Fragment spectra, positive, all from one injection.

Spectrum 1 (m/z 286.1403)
70.065/100% C4H8N+
72.081/10% C4H10N+
84.081/11% C5H10N+
85.040/9% C3H5N2O+
86.097/27% C5H12N+
112.076/45% C6H10NO+
116.071/17% C5H10NO2+
140.071/35% C7H10NO2+
180.114/10% C9H14N3O+
197.093/8% C9H13N2O3+ loss of C3H7NO2
What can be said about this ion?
Likely formula C12H19N3O5 ([M+H]+, ion C12H20N3O5+). Observed at 7.9 min. Energy setting: 53.

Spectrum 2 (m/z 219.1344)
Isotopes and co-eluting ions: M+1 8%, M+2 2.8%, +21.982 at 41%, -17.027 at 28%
60.045/87% C2H6NO+
72.081/34% C4H10N+
86.097/100% C5H12N+
90.055/36% C3H8NO2+
96.081/19% C6H10N+
114.092/22% C6H12NO+
132.102/57% C6H14NO2+ loss of C3H5NO2
172.097/55% C8H14NO3+ loss of CH5NO
173.129/35% C8H17N2O2+ loss of CH2O2
219.135/24% C9H19N2O4+ (precursor)
Identity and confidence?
Likely formula C9H18N2O4 ([M+H]+, ion C9H19N2O4+). Class: Carboxylic acids and derivatives. Observed at 7.9 min. Energy setting: 53.
Ranked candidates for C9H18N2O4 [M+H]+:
  Ser-Ile, CCC(C)C(NC(=O)C(N)CO)C(=O)O (0.22)
  Serylleucine, CC(C)CC(NC(=O)C(N)CO)C(=O)O (0.11)
  none of these (0.67)

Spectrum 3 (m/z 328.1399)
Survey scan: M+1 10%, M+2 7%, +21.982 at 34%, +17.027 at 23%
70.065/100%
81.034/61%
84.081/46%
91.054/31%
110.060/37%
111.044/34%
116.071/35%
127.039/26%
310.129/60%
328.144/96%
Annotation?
Not annotated. Observed at 7.9 min. Energy setting: 53.

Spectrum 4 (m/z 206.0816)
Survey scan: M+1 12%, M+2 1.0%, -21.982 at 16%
65.039/4% C5H5+
69.034/2%
81.034/3%
83.049/25% C5H7O+
95.061/4%
96.045/12% C5H6NO+
111.044/100% C6H7O2+ loss of C5H5NO
112.047/6%
162.103/3%
188.092/2%
What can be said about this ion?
Ion formula C11H12NO3+; adduct and structure open. Observed at 8.0 min. Energy setting: 53.

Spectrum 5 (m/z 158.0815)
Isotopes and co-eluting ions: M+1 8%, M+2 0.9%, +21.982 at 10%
69.034/9% C4H5O+ loss of C3H7NO2
70.065/32% C4H8N+ loss of C3H4O3
71.069/17%
86.060/12% C4H8NO+ loss of C3H4O2
98.060/43% C5H8NO+ loss of C2H4O2
100.076/100% C5H10NO+ loss of C2H2O2
113.079/12%
114.092/57% C6H12NO+ loss of CO2
114.128/42%
142.087/53%
What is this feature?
Ion formula C7H12NO3+; adduct and structure open. Observed at 8.0 min. Energy setting: 53.

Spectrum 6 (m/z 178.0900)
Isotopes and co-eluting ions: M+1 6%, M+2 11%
58.065/14% C3H8N+
61.011/21% C2H5S+
84.081/24% C5H10N+ loss of C2H6O2S
87.026/10% C4H7S+ loss of C3H9NO2
102.055/14% C4H8NO2+ loss of C3H8S
130.087/19% C6H12NO2+ loss of CH4S
132.084/27% C6H14NS+ loss of CH2O2
133.032/100% C5H9O2S+ loss of C2H7N
134.036/6%
178.089/38% C7H16NO2S+ (precursor)
What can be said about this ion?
Likely formula C7H15NO2S ([M+H]+, ion C7H16NO2S+). Class: Carboxylic acids and derivatives. Observed at 8.1 min. Energy setting: 53.
Ranked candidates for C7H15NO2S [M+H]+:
  2-(dimethylamino)-4-methylsulfanylbutanoic acid, CSCCC(C(=O)O)N(C)C (0.35)
  2-(ethylamino)-4-methylsulfanylbutanoic acid, CCNC(CCSC)C(=O)O (0.06)
  none of these (0.59)

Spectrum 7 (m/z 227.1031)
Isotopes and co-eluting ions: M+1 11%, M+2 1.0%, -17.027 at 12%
70.065/80% C4H8N+
84.045/83% C4H6NO+
100.112/22%
110.060/11% C6H8NO+
116.071/100% C5H10NO2+
140.107/9%
181.097/15% C9H13N2O2+ loss of CH2O2
209.093/13% C10H13N2O3+ loss of H2O
210.125/12%
227.103/48% C10H15N2O4+ (precursor)
Annotation?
Formula C10H14N2O4, ion [M+H]+. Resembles PyroGlu-Pro (O=C1CCC(C(=O)N2CCCC2C(=O)O)N1) but not peak for peak; possibly an isomer. (Organic acids and derivatives > Carboxylic acids and derivatives). Observed at 8.1 min. Energy setting: 53.

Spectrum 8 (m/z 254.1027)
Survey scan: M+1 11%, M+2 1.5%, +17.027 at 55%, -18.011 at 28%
60.045/9% C2H6NO+
70.065/13% C4H8N+
91.054/9% C7H7+
120.081/12% C8H10N+
166.087/10% C9H12NO2+ loss of C3H4O3
188.071/11% C11H10NO2+ loss of CH6O3
214.048/11%
236.091/23% C12H14NO4+ loss of H2O
238.119/13%
254.102/100% C12H16NO5+ (precursor)
Annotation?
Ion formula C12H16NO5+; adduct and structure open. Observed at 8.1 min. Energy setting: 53.
Ranked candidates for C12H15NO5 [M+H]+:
  O=Cc1ccc2n1CC1(CC(O)C(O)CO1)OC2 (0.09)
  O=Cc1ccc2n1CC1(CC2)OC(O)C(CO)O1 (0.04)
  none of these (0.87)

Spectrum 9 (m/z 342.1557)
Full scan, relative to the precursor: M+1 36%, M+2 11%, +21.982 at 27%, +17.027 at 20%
70.065/100% C4H8N+
84.081/19% C5H10N+
86.097/21% C5H12N+
91.054/13% C7H7+
116.071/13% C5H10NO2+
127.039/14% C6H7O3+
128.071/22% C6H10NO2+
324.144/26% C16H22NO6+ loss of H2O
325.144/14%
342.156/98% C16H24NO7+ (precursor)
What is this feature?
Formula only (level 4): ion C16H24NO7+; adduct uncertain. Observed at 8.1 min. Energy setting: 53.

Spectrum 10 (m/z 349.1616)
70.065/68% C4H8N+
80.050/16% C5H6N+
81.034/35% C5H5O+
84.081/39% C5H10N+
91.054/24% C7H7+
116.071/15% C5H10NO2+
120.081/15% C8H10N+
313.140/100% C14H21N2O6+ loss of 2 H2O
314.145/19%
331.156/24%
What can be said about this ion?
Likely formula C14H24N2O8 ([M+H]+, ion C14H25N2O8+). Observed at 8.1 min. Energy setting: 53.

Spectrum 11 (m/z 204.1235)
70.065/9% C4H8N+
81.034/12% C5H5O+
84.045/70% C4H6NO+
86.060/9% C4H8NO+
126.055/100% C6H8NO2+ loss of C3H10O2
130.086/12% C6H12NO2+ loss of C3H6O2
158.118/37% C8H16NO2+ loss of CH2O2
186.077/29%
186.113/22% C9H16NO3+ loss of H2O
204.124/29% C9H18NO4+ (precursor)
Which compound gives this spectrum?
Ion formula C9H18NO4+; adduct and structure open. Observed at 8.1 min. Energy setting: 53.

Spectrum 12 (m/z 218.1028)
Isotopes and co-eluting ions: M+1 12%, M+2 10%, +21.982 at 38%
60.045/76% C2H6NO+
70.065/30% C4H8N+
72.081/40% C4H10N+
86.097/95% C5H12N+
96.081/34% C6H10N+
114.092/39% C6H12NO+
132.102/54% C6H14NO2+ loss of C3H2O3
172.097/100% C8H14NO3+ loss of CH2O2
173.129/34%
218.104/33% C9H16NO5+ (precursor)
Identity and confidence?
Likely formula C9H15NO5 ([M+H]+, ion C9H16NO5+). Observed at 8.1 min. Energy setting: 53.

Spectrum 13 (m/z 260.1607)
81.034/42% C5H5O+
84.045/73% C4H6NO+
84.081/37% C5H10N+
86.097/100% C5H12N+
130.050/43% C5H8NO3+
142.032/39%
143.118/30% C7H15N2O+
147.077/77% C5H11N2O3+
242.149/42%
243.134/38% C11H19N2O4+ loss of NH3
Identity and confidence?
Likely formula C11H21N3O4 ([M+H]+, ion C11H22N3O4+). Class: Carboxylic acids and derivatives. Observed at 8.1 min. Energy setting: 53.
Ranked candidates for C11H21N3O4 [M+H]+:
  leucyl-glutamine, CC(C)CC(N)C(=O)NC(CCC(N)=O)C(=O)O (0.07)
  Gln-Ile, CCC(C)C(NC(=O)C(N)CCC(N)=O)C(=O)O (0.05)
  none of these (0.88)

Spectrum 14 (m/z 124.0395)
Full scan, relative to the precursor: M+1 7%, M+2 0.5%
53.039/1% C4H5+ loss of C2HNO2
68.050/1% C4H6N+ loss of C2O2
78.034/3% C5H4N+ loss of CH2O2
79.042/1%
80.050/20% C5H6N+ loss of CO2
81.053/1%
83.061/2%
96.044/15% C5H6NO+ loss of CO
97.048/1%
124.039/100% C6H6NO2+ (precursor)
Best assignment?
Neutral formula C6H5NO2 ([M+H]+); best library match nicotinic acid, SMILES O=C(O)c1cccnc1. Could also be Isonicotinic acid (O=C(O)c1ccncc1). Belongs to Organoheterocyclic compounds / Pyridines and derivatives. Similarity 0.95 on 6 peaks. Observed at 8.2 min. Energy setting: 53.

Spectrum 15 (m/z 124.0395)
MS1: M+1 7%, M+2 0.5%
53.039/6% C4H5+ loss of C2HNO2
67.018/7% C4H3O+ loss of C2H3NO
70.065/7%
80.050/28% C5H6N+ loss of CO2
81.053/13%
83.060/19%
84.045/100%
96.044/9% C5H6NO+ loss of CO
97.048/10%
108.045/33%
Which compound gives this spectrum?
Ion formula C6H6NO2+; adduct and structure open. Observed at 8.2 min. Energy setting: 53.
Ranked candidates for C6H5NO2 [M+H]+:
  nicotinic acid, O=C(O)c1cccnc1 (0.26)
  Isonicotinic acid, O=C(O)c1ccncc1 (0.04)
  O=C1C(=O)N2C=CCC12 (in silico) (0.03)
  none of these (0.67)

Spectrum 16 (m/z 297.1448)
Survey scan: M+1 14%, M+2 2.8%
67.054/9% C5H7+
70.065/10% C4H8N+
84.081/34% C5H10N+
86.097/5% C5H12N+
126.055/23% C6H8NO2+
126.092/5% C7H12NO+
127.039/4% C6H7O3+
130.087/13% C6H12NO2+
172.097/4% C8H14NO3+
297.145/100% C14H21N2O5+ (precursor)
What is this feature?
Ion formula C14H21N2O5+; adduct and structure open. Class: Carboxylic acids and derivatives. Observed at 8.2 min. Energy setting: 53.
Ranked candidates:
  CC(=O)NC(CCCC[n+]1ccc(CO)c(O)c1)C(=O)O as [M]+ (0.10)
  CC(=O)NC(CCCC[n+]1cc(O)cc(CO)c1)C(=O)O as [M]+ (0.08)
  CC(=O)NC(CCCC[n+]1cc([O-])ccc1CO)C(=O)O as [M]+ (0.07)
  none of these (0.75)

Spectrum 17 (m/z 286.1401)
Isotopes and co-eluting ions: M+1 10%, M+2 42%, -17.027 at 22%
70.065/100% C4H8N+
84.081/6% C5H10N+
85.040/10% C3H5N2O+
86.097/30% C5H12N+
112.076/51% C6H10NO+
116.071/11% C5H10NO2+
140.071/40% C7H10NO2+
155.046/7% C6H7N2O3+
180.114/14% C9H14N3O+
184.043/7%
Identity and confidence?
Likely formula C12H19N3O5 ([M+H]+, ion C12H20N3O5+). Observed at 8.2 min. Energy setting: 53.

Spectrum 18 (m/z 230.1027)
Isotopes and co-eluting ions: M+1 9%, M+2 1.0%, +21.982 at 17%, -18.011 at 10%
70.065/26% C4H8N+
81.034/49% C5H5O+
96.045/12% C5H6NO+
98.060/15% C5H8NO+
139.087/16%
140.071/12% C7H10NO2+ loss of C3H6O3
182.082/13% C9H12NO3+ loss of CH4O2
200.116/16%
212.093/21% C10H14NO4+ loss of H2O
230.102/100% C10H16NO5+ (precursor)
Annotation?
Ion formula C10H16NO5+; adduct and structure open. Observed at 8.2 min. Energy setting: 53.

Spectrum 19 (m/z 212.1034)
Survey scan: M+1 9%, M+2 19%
70.065/6% C4H8N+
82.065/9% C5H8N+
95.061/5% C5H7N2+ from *Cc1cncn1C
109.076/15% C6H9N2+
124.087/15% C6H10N3+ loss of C3H4O3
166.098/8% C8H12N3O+ loss of CH2O2
170.093/6% C7H12N3O2+ loss of C2H2O
194.095/6%
195.077/5% C9H11N2O3+ loss of NH3
212.104/100% C9H14N3O3+ (precursor)
What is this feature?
N-Acetyl-3-methylhistidine, CC(=O)NC(Cc1cncn1C)C(=O)O; C9H13N3O3, [M+H]+. No standard was run. Class: Carboxylic acids and derivatives. Observed at 8.2 min. Energy setting: 53.
Ranked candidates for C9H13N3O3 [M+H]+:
  N-Acetyl-3-methylhistidine, CC(=O)NC(Cc1cncn1C)C(=O)O (0.94)
  none of these (0.06)

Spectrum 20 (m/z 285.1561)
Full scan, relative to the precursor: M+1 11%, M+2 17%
58.065/11% C3H8N+
70.065/100% C4H8N+
85.040/9% C3H5N2O+
86.097/25% C5H12N+
112.076/52% C6H10NO+
116.071/13% C5H10NO2+
128.082/9% C5H10N3O+
140.071/40% C7H10NO2+
180.114/21% C9H14N3O+
285.156/59% C12H21N4O4+ (precursor)
What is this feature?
Likely formula C12H20N4O4 ([M+H]+, ion C12H21N4O4+). Observed at 8.2 min. Energy setting: 53.

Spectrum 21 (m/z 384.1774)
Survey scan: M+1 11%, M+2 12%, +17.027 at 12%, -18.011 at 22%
67.054/23% C5H7+
70.065/76% C4H8N+
84.081/100% C5H10N+
91.054/22% C7H7+
202.087/29% C12H12NO2+
219.113/33% C12H15N2O2+
244.097/24% C14H14NO3+
265.119/31% C13H17N2O4+
307.129/91% C15H19N2O5+ loss of C2H7NO2
349.139/22% C17H21N2O6+ loss of H2O + NH3
Annotation?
Ion C17H26N3O7+; neutral C17H25N3O7, RDBE 7; structure open. Observed at 8.3 min. Energy setting: 53.

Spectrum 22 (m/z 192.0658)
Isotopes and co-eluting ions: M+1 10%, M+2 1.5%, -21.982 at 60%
91.054/7% C7H7+
104.050/4% C7H6N+ loss of C3H4O3
128.050/21% C9H6N+ loss of CH2O2 + H2O
129.053/3%
132.045/5% C8H6NO+ loss of C2H4O2
146.060/100% C9H8NO+ loss of CH2O2
147.064/14%
166.050/3%
174.055/9% C10H8NO2+ loss of H2O
192.066/3% C10H10NO3+ (precursor)
Best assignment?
Putatively (2-oxo-2,3-dihydro-1H-indol-3-yl)acetic acid (C10H9NO3, [M+H]+): O=C(O)CC1C(=O)Nc2ccccc21 The isomer 2-oxo-1,2,3,4-tetrahydroquinoline-4-carboxylic acid (O=C1CC(C(=O)O)c2ccccc2N1) fits about as well. Class: Organoheterocyclic compounds > Indoles and derivatives. Observed at 8.3 min. Energy setting: 53.

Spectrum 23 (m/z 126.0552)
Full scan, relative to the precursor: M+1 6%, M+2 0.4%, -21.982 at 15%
57.045/50%
58.065/100%
69.034/9% C4H5O+ loss of C2H3NO
82.065/77% C5H8N+ loss of CO2
84.045/11% C4H6NO+ loss of C2H2O
84.081/14%
86.060/26%
100.077/10%
100.087/63%
111.055/10%
Best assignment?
Ion formula C6H8NO2+; adduct and structure open. Observed at 8.3 min. Energy setting: 53.

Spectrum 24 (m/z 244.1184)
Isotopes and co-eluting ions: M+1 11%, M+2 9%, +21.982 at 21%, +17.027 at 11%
80.050/20% C5H6N+
99.044/26% C5H7O2+
134.060/38% C8H8NO+
142.032/29%
152.071/100% C8H10NO2+ loss of C3H8O3
180.102/36% C10H14NO2+ loss of CH2O2 + H2O
207.114/24%
225.124/30%
226.108/36% C11H16NO4+ loss of H2O
244.119/79% C11H18NO5+ (precursor)
What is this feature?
Ion formula probably C11H18NO5+. Observed at 8.3 min. Energy setting: 53.

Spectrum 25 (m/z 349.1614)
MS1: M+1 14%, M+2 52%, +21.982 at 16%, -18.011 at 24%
70.065/67% C4H8N+
81.034/34% C5H5O+
84.081/33% C5H10N+
91.054/20% C7H7+
114.067/18%
120.081/18% C8H10N+
187.108/15% C8H15N2O3+
313.140/100% C14H21N2O6+ loss of 2 H2O
314.144/18%
331.155/28%
Best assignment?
Likely formula C14H24N2O8 ([M+H]+, ion C14H25N2O8+). Observed at 8.3 min. Energy setting: 53.

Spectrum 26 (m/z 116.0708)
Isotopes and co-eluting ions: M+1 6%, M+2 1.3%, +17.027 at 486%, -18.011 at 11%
55.018/5% C3H3O+ loss of C2H7NO
69.034/7% C4H5O+ loss of CH5NO
70.065/54% C4H8N+ loss of CH2O2
71.049/9% C4H7O+ loss of CH3NO
72.045/6% C3H6NO+ loss of C2H4O
72.081/4% C4H10N+ loss of CO2
74.060/3% C3H8NO+ loss of C2H2O
98.060/53% C5H8NO+ loss of H2O
99.044/5% C5H7O2+ loss of NH3
116.071/100% C5H10NO2+ (precursor)
Best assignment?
Ion formula C5H10NO2+; adduct and structure open. May be an in-source fragment. Observed at 8.4 min. Energy setting: 53.

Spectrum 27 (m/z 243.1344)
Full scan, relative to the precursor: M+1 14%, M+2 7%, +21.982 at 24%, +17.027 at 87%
69.034/32% C4H5O+
99.044/47% C5H7O2+
114.066/64%
134.060/38% C8H8NO+
152.071/94% C8H10NO2+ loss of C3H9NO2
180.102/39% C10H14NO2+ loss of CH5NO2
224.091/33%
225.124/31% C11H17N2O3+ loss of H2O
226.108/40% C11H16NO4+ loss of NH3
243.135/100% C11H19N2O4+ (precursor)
Annotation?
Ion formula C11H19N2O4+; adduct and structure open. Observed at 8.4 min. Energy setting: 53.

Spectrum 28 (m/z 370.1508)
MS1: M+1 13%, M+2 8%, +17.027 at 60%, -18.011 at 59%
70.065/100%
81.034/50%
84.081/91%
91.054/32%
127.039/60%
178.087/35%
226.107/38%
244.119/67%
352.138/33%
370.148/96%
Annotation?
Unknown. Observed at 8.4 min. Energy setting: 53.

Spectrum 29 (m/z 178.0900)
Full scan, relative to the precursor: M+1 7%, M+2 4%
58.065/14% C3H8N+
61.011/20% C2H5S+
84.081/25% C5H10N+ loss of C2H6O2S
87.026/10% C4H7S+ loss of C3H9NO2
102.055/13% C4H8NO2+ loss of C3H8S
130.087/19% C6H12NO2+ loss of CH4S
132.084/28% C6H14NS+ loss of CH2O2
133.032/100% C5H9O2S+ loss of C2H7N
134.036/5%
178.090/36% C7H16NO2S+ (precursor)
Which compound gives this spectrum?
Ion formula C7H16NO2S+; adduct and structure open. Class: Carboxylic acids and derivatives. Observed at 8.4 min. Energy setting: 53.

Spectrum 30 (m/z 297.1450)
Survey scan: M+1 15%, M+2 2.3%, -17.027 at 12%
67.054/10% C5H7+
69.034/5% C4H5O+
70.065/10% C4H8N+
84.081/33% C5H10N+
99.044/9% C5H7O2+
126.055/23% C6H8NO2+
126.092/5% C7H12NO+
130.086/12% C6H12NO2+
255.134/5% C12H19N2O4+ loss of C2H2O
297.145/100% C14H21N2O5+ (precursor)
What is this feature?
Likely formula C14H20N2O5 ([M+H]+, ion C14H21N2O5+). Class: Carboxylic acids and derivatives. Observed at 8.4 min. Energy setting: 53.
Ranked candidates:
  CC(=O)NC(CCCCn1cc(O)c(=O)cc1C)C(=O)O as [M+H]+ (in silico) (0.09)
  CC(=O)NC(CCCCn1ccc(=O)c(O)c1C)C(=O)O as [M+H]+ (in silico) (0.05)
  CC(=O)NC(CCCC[n+]1cc(O)cc(CO)c1)C(=O)O as [M]+ (0.05)
  none of these (0.81)

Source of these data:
Species named by the depositors: Mus musculus
Mass spectrometer: Thermo Q Exactive Orbitrap
Preparation in this study: Stool homogenized in 50% acetonitrile, extracted with cold methanol containing labelled internal standards; 10 uL injected on HILIC (ZIC-pHILIC) LC-MS, Q Exactive Orbitrap, full scan with polarity switching, 85-1275 m/z; IDEOM processing.
This injection: material: Feces; chromatography: HILIC; Merck SeQuant ZIC-pHILIC (150 x 2.1mm,5um)
Study: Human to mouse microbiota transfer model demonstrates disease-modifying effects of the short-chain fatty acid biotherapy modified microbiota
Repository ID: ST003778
